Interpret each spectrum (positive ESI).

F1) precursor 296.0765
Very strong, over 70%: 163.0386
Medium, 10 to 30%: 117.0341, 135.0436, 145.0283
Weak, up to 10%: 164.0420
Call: Composition C13H14NO7+; not identified further. Class: Carboxylic acids and derivatives. Retention time: 85 s.
Peak formulas, by exact mass: 117.0341 = C8H5O+; 135.0436 = C8H7O2+; 145.0283 = C9H5O2+; 163.0386 = C9H7O3+

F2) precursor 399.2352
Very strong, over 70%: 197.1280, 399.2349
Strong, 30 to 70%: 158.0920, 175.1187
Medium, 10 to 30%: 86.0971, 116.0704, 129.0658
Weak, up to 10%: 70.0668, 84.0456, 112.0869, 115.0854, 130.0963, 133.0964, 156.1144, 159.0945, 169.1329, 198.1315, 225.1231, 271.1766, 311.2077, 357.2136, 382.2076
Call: C17H31N6O5+; most likely C17H30N6O5 as [M+H]+. No structure assigned. Class: Polypeptides. Retention time: 56 s.
Peak formulas, by exact mass: 86.0971 = C5H12N+; 112.0869 = C5H10N3+; 116.0704 = C5H10NO2+; 129.0658 = C5H9N2O2+; 158.0920 = C6H12N3O2+; 169.1329 = C9H17N2O+; 175.1187 = C6H15N4O2+; 197.1280 = C10H17N2O2+; 225.1231 = C11H17N2O3+; 271.1766 = C12H23N4O3+; 357.2136 = C16H29N4O5+ (loss of CH2N2); 382.2076 = C17H28N5O5+ (loss of NH3); 399.2349 = C17H31N6O5+ (precursor)
Chance of each structure for C17H30N6O5 [M+H]+: CC(C)CC(NC(=O)C1CCC(=O)N1)C(=O)NC(CCCN=C(N)N)C(=O)O 0.45; Pyroglutamylisoleucylarginine, CCC(C)C(NC(=O)C1CCC(=O)N1)C(=O)NC(CCCN=C(N)N)C(=O)O 0.12; other 0.43

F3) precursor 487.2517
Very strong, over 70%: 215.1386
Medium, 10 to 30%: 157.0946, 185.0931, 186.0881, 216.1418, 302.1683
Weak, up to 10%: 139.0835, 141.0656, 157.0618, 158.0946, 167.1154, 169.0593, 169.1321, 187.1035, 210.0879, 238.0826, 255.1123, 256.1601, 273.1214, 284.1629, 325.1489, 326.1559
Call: C20H35N6O8+; most likely C20H34N6O8 as [M+H]+. No structure assigned. Retention time: 54 s.
Peak formulas, by exact mass: 141.0656 = C6H9N2O2+; 186.0881 = C7H12N3O3+; 210.0879 = C9H12N3O3+; 215.1386 = C10H19N2O3+; 238.0826 = C10H12N3O4+; 255.1123 = C15H15N2O2+; 256.1601 = C7H22N5O5+; 302.1683 = C8H24N5O7+; 325.1489 = C14H21N4O5+; 326.1559 = C11H24N3O8+
Chance of each structure for C20H34N6O8 [M+H]+: CC(N)C(=O)NC(CC(N)=O)C(=O)NC(CO)C(=O)N1CCCC1C(=O)NC(C(=O)O)C(C)C (in silico) 0.13; CC(C)C(NC(=O)C1CCCN1C(=O)C(CO)NC(=O)C(CCC(N)=O)NC(=O)CN)C(=O)O (in silico) 0.08; other 0.79

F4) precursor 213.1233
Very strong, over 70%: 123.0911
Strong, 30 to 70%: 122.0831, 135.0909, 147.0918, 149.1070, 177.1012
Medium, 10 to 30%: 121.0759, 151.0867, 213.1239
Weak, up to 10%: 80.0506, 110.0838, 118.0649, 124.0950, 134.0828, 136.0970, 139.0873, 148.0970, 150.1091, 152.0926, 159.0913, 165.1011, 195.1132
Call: C10H17N2O3+; most likely C10H16N2O3 as [M+H]+. No structure assigned. Class: Diazines. Retention time: 47 s.
Peak formulas, by exact mass: 121.0759 = C7H9N2+ (loss of C3H8O3); 122.0831 = C7H10N2+•; 123.0911 = C7H11N2+ (loss of C3H6O3); 135.0909 = C8H11N2+ (loss of C2H6O3); 139.0873 = C7H11N2O+ (loss of C3H6O2); 147.0918 = C9H11N2+ (loss of CH6O3); 149.1070 = C9H13N2+ (loss of CH2O2 + H2O); 151.0867 = C8H11N2O+ (loss of C2H6O2); 159.0913 = C10H11N2+ (loss of 3 H2O); 177.1012 = C10H13N2O+ (loss of 2 H2O); 195.1132 = C10H15N2O2+ (loss of H2O); 213.1239 = C10H17N2O3+ (precursor)
Chance of each structure for C10H16N2O3 [M+H]+: 4-(5,6-dimethylpyrazin-2-yl)butane-1,2,3-triol, Cc1ncc(CC(O)C(O)CO)nc1C 0.13; Cc1cnc(C)c(CC(O)C(O)CO)n1 (in silico) 0.06; Cc1cnc(CC(O)C(O)CO)c(C)n1 (in silico) 0.03; other 0.78

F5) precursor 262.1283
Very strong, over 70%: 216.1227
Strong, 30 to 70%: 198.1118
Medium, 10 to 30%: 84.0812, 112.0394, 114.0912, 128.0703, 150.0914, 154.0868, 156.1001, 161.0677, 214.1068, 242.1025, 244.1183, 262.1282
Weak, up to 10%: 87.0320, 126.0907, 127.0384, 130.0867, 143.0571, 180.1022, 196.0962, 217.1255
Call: Composition C11H20NO6+; not identified further. Class: Carboxylic acids and derivatives. Retention time: 18 s.
Peak formulas, by exact mass: 84.0812 = C5H10N+; 112.0394 = C5H6NO2+; 114.0912 = C6H12NO+; 126.0907 = C7H12NO+; 127.0384 = C6H7O3+; 128.0703 = C6H10NO2+; 130.0867 = C6H12NO2+; 150.0914 = C9H12NO+; 154.0868 = C8H12NO2+; 180.1022 = C10H14NO2+ (loss of CH6O4); 196.0962 = C10H14NO3+ (loss of CH6O3); 198.1118 = C10H16NO3+ (loss of CH2O2 + H2O); 214.1068 = C10H16NO4+ (loss of CH4O2); 216.1227 = C10H18NO4+ (loss of CH2O2); 244.1183 = C11H18NO5+ (loss of H2O); 262.1282 = C11H20NO6+ (precursor)

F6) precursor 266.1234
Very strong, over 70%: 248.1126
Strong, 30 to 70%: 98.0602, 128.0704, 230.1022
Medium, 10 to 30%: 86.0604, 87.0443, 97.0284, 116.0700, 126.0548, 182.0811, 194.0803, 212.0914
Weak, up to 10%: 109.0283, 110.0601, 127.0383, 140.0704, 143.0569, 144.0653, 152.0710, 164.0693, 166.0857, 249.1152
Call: Level 3: related to the [M+H]+ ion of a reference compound, O=CC(NC(CCC(=O)O)C(=O)O)C(O)C(O)C(O)CO, with -CO2 (-43.9898 Da). So [M+H]+ of C10H19NO7. The formula is firmer than the structure. Retention time: 17 s.
Peak formulas, by exact mass: 86.0604 = C4H8NO+; 97.0284 = C5H5O2+; 98.0602 = C5H8NO+; 109.0283 = C6H5O2+; 126.0548 = C6H8NO2+; 127.0383 = C6H7O3+; 128.0704 = C6H10NO2+; 140.0704 = C7H10NO2+; 144.0653 = C6H10NO3+; 152.0710 = C8H10NO2+; 166.0857 = C9H12NO2+; 182.0811 = C9H12NO3+ (loss of CH8O4); 194.0803 = C10H12NO3+ (loss of H8O4); 212.0914 = C10H14NO4+ (loss of 3 H2O); 230.1022 = C10H16NO5+ (loss of 2 H2O); 248.1126 = C10H18NO6+ (loss of H2O)

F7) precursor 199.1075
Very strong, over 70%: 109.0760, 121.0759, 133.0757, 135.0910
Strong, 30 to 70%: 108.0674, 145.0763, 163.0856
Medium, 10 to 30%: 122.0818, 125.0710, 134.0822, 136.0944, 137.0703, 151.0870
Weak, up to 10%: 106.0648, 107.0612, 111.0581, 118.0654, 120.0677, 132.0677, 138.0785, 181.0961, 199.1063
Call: C9H15N2O3+; most likely C9H14N2O3 as [M+H]+. No structure assigned. Class: Diazines. Retention time: 30 s.
Peak formulas, by exact mass: 106.0648 = C7H8N+ (loss of C2H7NO3); 107.0612 = C6H7N2+ (loss of C3H8O3); 108.0674 = C6H8N2+•; 109.0760 = C6H9N2+ (loss of C3H6O3); 118.0654 = C8H8N+ (loss of CH7NO3); 121.0759 = C7H9N2+ (loss of C2H6O3); 125.0710 = C6H9N2O+ (loss of C3H6O2); 133.0757 = C8H9N2+ (loss of CH6O3); 135.0910 = C8H11N2+ (loss of CH2O2 + H2O); 137.0703 = C7H9N2O+ (loss of C2H6O2); 145.0763 = C9H9N2+ (loss of 3 H2O); 151.0870 = C8H11N2O+ (loss of CH4O2); 163.0856 = C9H11N2O+ (loss of 2 H2O); 181.0961 = C9H13N2O2+ (loss of H2O); 199.1063 = C9H15N2O3+ (precursor)
Chance of each structure for C9H14N2O3 [M+H]+: 2-Methyl-3-(2',3',4'-trihydroxybutyl)pyrazine, Cc1nccnc1CC(O)C(O)CO 0.36; 4-(6-methylpyrazin-2-yl)butane-1,2,3-triol, Cc1cncc(CC(O)C(O)CO)n1 0.17; other 0.47

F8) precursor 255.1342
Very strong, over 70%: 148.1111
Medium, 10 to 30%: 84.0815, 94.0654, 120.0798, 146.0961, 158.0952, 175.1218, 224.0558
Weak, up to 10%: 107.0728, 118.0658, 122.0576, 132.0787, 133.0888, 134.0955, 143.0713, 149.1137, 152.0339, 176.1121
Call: Composition C12H19N2O4+; not identified further. Another ion of the same compound would help confirm this. Retention time: 50 s.
Peak formulas, by exact mass: 84.0815 = C5H10N+; 94.0654 = C6H8N+; 118.0658 = C8H8N+; 120.0798 = C8H10N+; 134.0955 = C9H12N+; 146.0961 = C10H12N+; 148.1111 = C10H14N+; 152.0339 = C7H6NO3+

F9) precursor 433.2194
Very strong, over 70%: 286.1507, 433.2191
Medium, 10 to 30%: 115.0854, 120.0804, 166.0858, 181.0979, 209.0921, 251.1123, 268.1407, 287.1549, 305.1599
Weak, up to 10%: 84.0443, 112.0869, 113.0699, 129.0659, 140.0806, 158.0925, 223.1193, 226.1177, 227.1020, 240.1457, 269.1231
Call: C20H29N6O5+; most likely C20H28N6O5 as [M+H]+. No structure assigned. Class: Polypeptides. Retention time: 175 s.
Peak formulas, by exact mass: 84.0443 = C4H6NO+; 112.0869 = C5H10N3+; 120.0804 = C8H10N+; 129.0659 = C5H9N2O2+; 158.0925 = C6H12N3O2+; 166.0858 = C9H12NO2+; 181.0979 = C9H13N2O2+; 209.0921 = C10H13N2O3+; 226.1177 = C10H16N3O3+; 227.1020 = C10H15N2O4+; 240.1457 = C10H18N5O2+; 268.1407 = C11H18N5O3+; 269.1231 = C11H17N4O4+; 286.1507 = C11H20N5O4+; 305.1599 = C15H21N4O3+; 433.2191 = C20H29N6O5+ (precursor)
Chance of each structure: N=C(N)NCCCC(NC(=O)C1CCC(=O)N1)C(=O)NC(Cc1ccccc1)C(=O)O as [M+H]+ (in silico) 0.14; Glu-Arg-Phe, NC(N)=NCCCC(NC(=O)C(N)CCC(=O)O)C(=O)NC(Cc1ccccc1)C(=O)O as [M+H-H2O]+ 0.04; other 0.82

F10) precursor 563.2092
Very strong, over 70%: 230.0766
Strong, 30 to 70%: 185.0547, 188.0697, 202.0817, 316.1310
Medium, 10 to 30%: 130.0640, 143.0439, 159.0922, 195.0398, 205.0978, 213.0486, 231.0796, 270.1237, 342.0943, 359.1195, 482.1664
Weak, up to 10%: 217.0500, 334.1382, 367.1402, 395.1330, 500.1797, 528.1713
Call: C24H31N6O10+; most likely C24H30N6O10 as [M+H]+. No structure assigned. Class: Polypeptides. Retention time: 175 s.
Peak formulas, by exact mass: 159.0922 = C10H11N2+; 185.0547 = C7H9N2O4+; 188.0697 = C11H10NO2+; 195.0398 = C8H7N2O4+; 202.0817 = C7H12N3O4+; 205.0978 = C11H13N2O2+; 230.0766 = C8H12N3O5+; 270.1237 = C15H16N3O2+; 359.1195 = C13H19N4O8+; 482.1664 = C23H24N5O7+ (loss of CH7NO3); 500.1797 = C23H26N5O8+ (loss of CH5NO2); 528.1713 = C24H26N5O9+ (loss of H2O + NH3)
Chance of each structure for C24H30N6O10 [M+H]+: NC(=O)CC(NC(=O)C(N)CC(=O)O)C(=O)NC(CCC(=O)O)C(=O)NC(Cc1c[nH]c2ccccc12)C(=O)O (in silico) 0.16; NC(=O)CC(N)C(=O)NC(CC(=O)O)C(=O)NC(CCC(=O)O)C(=O)NC(Cc1c[nH]c2ccccc12)C(=O)O (in silico) 0.05; other 0.79

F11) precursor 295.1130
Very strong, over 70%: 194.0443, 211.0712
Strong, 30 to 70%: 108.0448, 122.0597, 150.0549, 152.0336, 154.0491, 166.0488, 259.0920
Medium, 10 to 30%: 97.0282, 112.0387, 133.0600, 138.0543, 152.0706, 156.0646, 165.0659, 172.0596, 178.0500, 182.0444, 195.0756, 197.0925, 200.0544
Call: C10H19N2O8+; most likely C10H18N2O8 as [M+H]+. No structure assigned. Retention time: 15 s.
Peak formulas, by exact mass: 97.0282 = C5H5O2+; 108.0448 = C6H6NO+; 112.0387 = C5H6NO2+; 122.0597 = C7H8NO+; 133.0600 = C4H9N2O3+; 138.0543 = C7H8NO2+; 150.0549 = C8H8NO2+; 152.0336 = C7H6NO3+; 152.0706 = C8H10NO2+; 154.0491 = C7H8NO3+; 156.0646 = C7H10NO3+; 165.0659 = C8H9N2O2+; 166.0488 = C8H8NO3+; 172.0596 = C7H10NO4+; 178.0500 = C9H8NO3+; 182.0444 = C8H8NO4+; 194.0443 = C9H8NO4+; 195.0756 = C9H11N2O3+; 197.0925 = C9H13N2O3+ (loss of CH6O5); 200.0544 = C8H10NO5+ (loss of C2H9NO3); 211.0712 = C9H11N2O4+ (loss of CH8O4); 259.0920 = C10H15N2O6+ (loss of 2 H2O)
Chance of each structure for C10H18N2O8 [M+H]+: NC(=O)CC(NC(C=O)C(O)C(O)C(O)CO)C(=O)O (in silico) 0.15; Fructose-asparagine, NC(=O)CC(NCC(=O)C(O)C(O)C(O)CO)C(=O)O 0.12; NC(=O)CC(NCC1(O)OCC(O)C(O)C1O)C(=O)O 0.05; other 0.68

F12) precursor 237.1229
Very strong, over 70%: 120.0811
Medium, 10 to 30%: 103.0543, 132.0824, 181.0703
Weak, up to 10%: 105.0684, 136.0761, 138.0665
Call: C12H17N2O3+; most likely C12H16N2O3 as [M+H]+. No structure assigned. Retention time: 42 s.
Peak formulas, by exact mass: 103.0543 = C8H7+; 120.0811 = C8H10N+; 136.0761 = C8H10NO+

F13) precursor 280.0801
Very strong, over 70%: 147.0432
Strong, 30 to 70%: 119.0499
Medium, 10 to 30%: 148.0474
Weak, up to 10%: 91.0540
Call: Composition C13H14NO6+; not identified further. Class: Carboxylic acids and derivatives. Retention time: 145 s.
Peak formulas, by exact mass: 91.0540 = C7H7+; 119.0499 = C8H7O+; 147.0432 = C9H7O2+

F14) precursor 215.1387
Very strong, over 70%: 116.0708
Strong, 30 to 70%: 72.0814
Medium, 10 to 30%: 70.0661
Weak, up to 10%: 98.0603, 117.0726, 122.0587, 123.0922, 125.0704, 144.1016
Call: Putatively Valylproline (C10H18N2O3, [M+H]+): C(C)(C)C(N)C(=O)N1CCCC1C(=O)O. Belongs to Organic acids and derivatives > Carboxylic acids and derivatives. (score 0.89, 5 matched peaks). Retention time: 28 s.
Peak formulas, by exact mass: 70.0661 = C4H8N+ pyrrolinium (proline/pyrrolidine immonium); 72.0814 = C4H10N+ valine immonium; 116.0708 = C5H10NO2+ (loss of C5H9NO); 125.0704 = C6H9N2O+ (loss of C4H10O2)

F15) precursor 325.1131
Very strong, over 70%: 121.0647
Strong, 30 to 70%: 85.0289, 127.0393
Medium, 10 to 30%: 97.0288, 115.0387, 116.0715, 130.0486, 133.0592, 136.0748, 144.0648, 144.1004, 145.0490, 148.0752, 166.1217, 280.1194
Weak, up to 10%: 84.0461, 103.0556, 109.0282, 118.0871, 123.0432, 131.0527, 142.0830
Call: Composition C12H21O10+; not identified further. Retention time: 20 s.
Peak formulas, by exact mass: 85.0289 = C4H5O2+; 97.0288 = C5H5O2+; 109.0282 = C6H5O2+; 115.0387 = C5H7O3+; 121.0647 = C8H9O+; 123.0432 = C7H7O2+; 127.0393 = C6H7O3+; 145.0490 = C6H9O4+

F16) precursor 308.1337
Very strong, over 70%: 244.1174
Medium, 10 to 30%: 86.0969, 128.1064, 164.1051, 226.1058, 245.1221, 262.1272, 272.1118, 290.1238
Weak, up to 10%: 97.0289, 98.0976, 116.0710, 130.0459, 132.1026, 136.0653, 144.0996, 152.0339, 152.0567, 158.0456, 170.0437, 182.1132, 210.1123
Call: C12H22NO8+; most likely C12H21NO8 as [M+H]+. No structure assigned. Class: Carboxylic acids and derivatives. Retention time: 25 s.
Peak formulas, by exact mass: 86.0969 = C5H12N+; 97.0289 = C5H5O2+; 116.0710 = C5H10NO2+; 128.1064 = C7H14NO+; 132.1026 = C6H14NO2+; 152.0339 = C7H6NO3+; 158.0456 = C6H8NO4+; 210.1123 = C11H16NO3+ (loss of CH6O5); 244.1174 = C11H18NO5+ (loss of CH2O2 + H2O); 262.1272 = C11H20NO6+ (loss of CH2O2); 272.1118 = C12H18NO6+ (loss of 2 H2O); 290.1238 = C12H20NO7+ (loss of H2O)
Chance of each structure for C12H21NO8 [M+H]+: CC(C)CC(NC(=O)C1OC(O)C(O)C(O)C1O)C(=O)O (in silico) 0.17; CC(C)CC(NC(=O)C(O)C(O)C(O)C(O)C=O)C(=O)O (in silico) 0.04; other 0.79

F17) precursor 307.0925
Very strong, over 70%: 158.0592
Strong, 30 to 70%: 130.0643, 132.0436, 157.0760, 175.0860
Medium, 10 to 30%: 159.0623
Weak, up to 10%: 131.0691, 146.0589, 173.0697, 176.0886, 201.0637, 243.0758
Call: C14H15N2O6+; most likely C14H14N2O6 as [M+H]+. No structure assigned. Retention time: 139 s.
Peak formulas, by exact mass: 130.0643 = C9H8N+; 132.0436 = C8H6NO+; 157.0760 = C10H9N2+; 158.0592 = C10H8NO+; 175.0860 = C10H11N2O+; 243.0758 = C13H11N2O3+ (loss of CH2O2 + H2O)

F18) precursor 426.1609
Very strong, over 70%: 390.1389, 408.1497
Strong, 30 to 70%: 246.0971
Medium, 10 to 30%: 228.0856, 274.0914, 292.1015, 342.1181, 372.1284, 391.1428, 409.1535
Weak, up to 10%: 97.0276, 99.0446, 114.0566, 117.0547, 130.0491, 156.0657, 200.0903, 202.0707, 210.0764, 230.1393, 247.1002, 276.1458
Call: Composition C16H28NO12+; not identified further. Retention time: 28 s.
Peak formulas, by exact mass: 99.0446 = C5H7O2+; 117.0547 = C5H9O3+; 130.0491 = C5H8NO3+; 202.0707 = C8H12NO5+; 210.0764 = C10H12NO4+; 228.0856 = C10H14NO5+; 230.1393 = C11H20NO4+; 246.0971 = C10H16NO6+; 274.0914 = C11H16NO7+; 292.1015 = C11H18NO8+; 342.1181 = C15H20NO8+ (loss of CH8O4); 372.1284 = C16H22NO9+ (loss of 3 H2O); 390.1389 = C16H24NO10+ (loss of 2 H2O); 408.1497 = C16H26NO11+ (loss of H2O)

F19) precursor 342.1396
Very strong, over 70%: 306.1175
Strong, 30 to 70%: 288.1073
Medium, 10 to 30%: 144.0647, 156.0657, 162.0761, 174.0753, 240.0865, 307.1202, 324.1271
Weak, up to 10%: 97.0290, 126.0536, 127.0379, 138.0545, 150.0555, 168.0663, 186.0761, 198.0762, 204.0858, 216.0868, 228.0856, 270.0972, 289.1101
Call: C12H24NO10+; most likely C12H23NO10 as [M+H]+. No structure assigned. Retention time: 14 s.
Peak formulas, by exact mass: 97.0290 = C5H5O2+; 138.0545 = C7H8NO2+; 144.0647 = C6H10NO3+; 156.0657 = C7H10NO3+; 162.0761 = C6H12NO4+; 168.0663 = C8H10NO3+; 174.0753 = C7H12NO4+; 186.0761 = C8H12NO4+; 204.0858 = C8H14NO5+; 216.0868 = C9H14NO5+; 228.0856 = C10H14NO5+; 240.0865 = C11H14NO5+; 270.0972 = C12H16NO6+ (loss of H8O4); 288.1073 = C12H18NO7+ (loss of 3 H2O); 306.1175 = C12H20NO8+ (loss of 2 H2O); 324.1271 = C12H22NO9+ (loss of H2O)

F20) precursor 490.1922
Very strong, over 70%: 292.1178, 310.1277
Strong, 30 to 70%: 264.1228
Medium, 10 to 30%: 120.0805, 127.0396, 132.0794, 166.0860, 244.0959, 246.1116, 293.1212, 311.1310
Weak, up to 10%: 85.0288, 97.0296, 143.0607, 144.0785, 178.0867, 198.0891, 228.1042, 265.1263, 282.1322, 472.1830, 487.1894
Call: C21H32NO12+; most likely C21H31NO12 as [M+H]+. No structure assigned. Class: Carboxylic acids and derivatives. Retention time: 35 s.
Peak formulas, by exact mass: 85.0288 = C4H5O2+; 120.0805 = C8H10N+; 127.0396 = C6H7O3+; 166.0860 = C9H12NO2+; 178.0867 = C10H12NO2+; 244.0959 = C14H14NO3+; 246.1116 = C14H16NO3+; 264.1228 = C14H18NO4+; 282.1322 = C14H20NO5+; 292.1178 = C15H18NO5+; 310.1277 = C15H20NO6+; 472.1830 = C21H30NO11+ (loss of H2O)
Chance of each structure for C21H31NO12 [M+H]+: O=C(O)C(Cc1ccccc1)NCC1(O)OCC(O)C(OC2OC(CO)C(O)C(O)C2O)C1O 0.24; O=C(O)C(Cc1ccccc1)NCC1(O)OC(CO)C(OC2OC(CO)C(O)C(O)C2O)C1O (in silico) 0.06; other 0.70

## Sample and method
Source given for the study: food metagenome
MS platform: maXis
Extract: ethanol-water (19:1)
Food category: food_source_complex
Method: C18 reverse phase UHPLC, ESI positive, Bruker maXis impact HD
Setting: solid material, frozen
Material: Fruit_chocolate_covered
Dataset: GFOP - Food - Beverage - Data set 1
Keywords: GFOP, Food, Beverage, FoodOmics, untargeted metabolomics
